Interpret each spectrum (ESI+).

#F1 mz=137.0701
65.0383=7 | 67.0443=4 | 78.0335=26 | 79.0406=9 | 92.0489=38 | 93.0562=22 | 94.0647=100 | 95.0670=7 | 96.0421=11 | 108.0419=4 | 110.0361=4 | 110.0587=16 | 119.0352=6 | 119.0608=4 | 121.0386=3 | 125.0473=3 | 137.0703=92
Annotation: The ion is C7H9N2O+. Class: Pyridines and derivatives. (p = 1.00). Eluted at 14 s.
Chance of each structure for C7H9N2O [M]+: 1-Methylnicotinamide, C[n+]1cccc(C(N)=O)c1 0.44; none of these 0.56
Peak formulas, by exact mass: 65.0383 = C5H5+ (loss of C2H4N2O); 78.0335 = C5H4N+ (loss of C2H5NO); 92.0489 = C6H6N+ (loss of CH3NO); 93.0562 = C6H7N+•; 94.0647 = C6H8N+ (loss of HNCO); 110.0587 = C6H8NO+ (loss of HCN); 119.0608 = C7H7N2+ (loss of H2O); 137.0703 = C7H9N2O+ (precursor)

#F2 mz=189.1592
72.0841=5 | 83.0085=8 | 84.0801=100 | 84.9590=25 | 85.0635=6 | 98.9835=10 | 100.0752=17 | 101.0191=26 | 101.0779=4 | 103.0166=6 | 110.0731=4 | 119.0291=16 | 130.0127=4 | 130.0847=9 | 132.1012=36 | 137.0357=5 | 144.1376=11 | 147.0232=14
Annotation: The ion is C9H21N2O2+. Class: Carboxylic acids and derivatives. (p = 0.98). Eluted at 14 s.
Peak formulas, by exact mass: 84.0801 = C5H10N+ (loss of C4H11NO2); 85.0635 = C5H9O+ (loss of C4H12N2O); 100.0752 = C5H10NO+ (loss of C4H11NO); 130.0847 = C6H12NO2+ (loss of C3H9N); 132.1012 = C6H14NO2+ (loss of C3H7N); 144.1376 = C8H18NO+ (loss of CH3NO)

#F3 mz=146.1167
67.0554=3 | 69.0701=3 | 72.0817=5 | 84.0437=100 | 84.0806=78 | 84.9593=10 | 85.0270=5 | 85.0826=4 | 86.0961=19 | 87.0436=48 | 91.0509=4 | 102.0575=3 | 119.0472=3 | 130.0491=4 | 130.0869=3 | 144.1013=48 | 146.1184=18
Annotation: The ion is C7H16NO2+. (p = 0.99). Eluted at 16 s.
Peak formulas, by exact mass: 84.0437 = C4H6NO+ (loss of C3H10O); 84.0806 = C5H10N+ (loss of C2H6O2); 86.0961 = C5H12N+ (loss of C2H4O2); 87.0436 = C4H7O2+ (loss of C3H9N); 146.1184 = C7H16NO2+ (precursor)

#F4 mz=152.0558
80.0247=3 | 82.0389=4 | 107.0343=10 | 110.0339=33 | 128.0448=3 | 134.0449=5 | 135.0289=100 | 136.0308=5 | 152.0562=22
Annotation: Level 2: guanine | C5H5N5O | [M+H]+ | Nc1nc(=O)c2[nH]cnc2[nH]1 Alternative with the same formula: Isoguanine (Nc1nc(=O)[nH]c2nc[nH]c12). Eluted at 43 s.
Peak formulas, by exact mass: 110.0339 = C4H4N3O+ (loss of CH2N2); 134.0449 = C5H4N5+ (loss of H2O); 135.0289 = C5H3N4O+ (loss of NH3); 152.0562 = C5H6N5O+ (precursor)

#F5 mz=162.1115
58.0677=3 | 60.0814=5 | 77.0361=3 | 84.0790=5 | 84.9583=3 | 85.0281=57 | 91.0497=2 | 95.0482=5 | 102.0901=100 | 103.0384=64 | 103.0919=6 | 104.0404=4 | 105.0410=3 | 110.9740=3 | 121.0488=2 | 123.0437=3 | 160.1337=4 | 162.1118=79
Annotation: The ion is C7H16NO3+. (p = 1.00). Eluted at 15 s.
Peak formulas, by exact mass: 60.0814 = C3H10N+ (loss of C4H6O3); 85.0281 = C4H5O2+ (loss of C3H11NO); 95.0482 = C6H7O+ (loss of CH9NO2); 102.0901 = C5H12NO+ (loss of C2H4O2); 103.0384 = C4H7O3+ (loss of C3H9N); 162.1118 = C7H16NO3+ (precursor)

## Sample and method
Organism: Acinonyx jubatus
MS platform: maXis
Preparation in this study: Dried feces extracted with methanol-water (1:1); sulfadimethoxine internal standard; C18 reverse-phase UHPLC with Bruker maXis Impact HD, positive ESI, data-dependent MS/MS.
Sample: time: DAY 17; method: C18 positive ESI maXis; material: feces; health: healthy; treatment: diet change to new meat diet
Dataset: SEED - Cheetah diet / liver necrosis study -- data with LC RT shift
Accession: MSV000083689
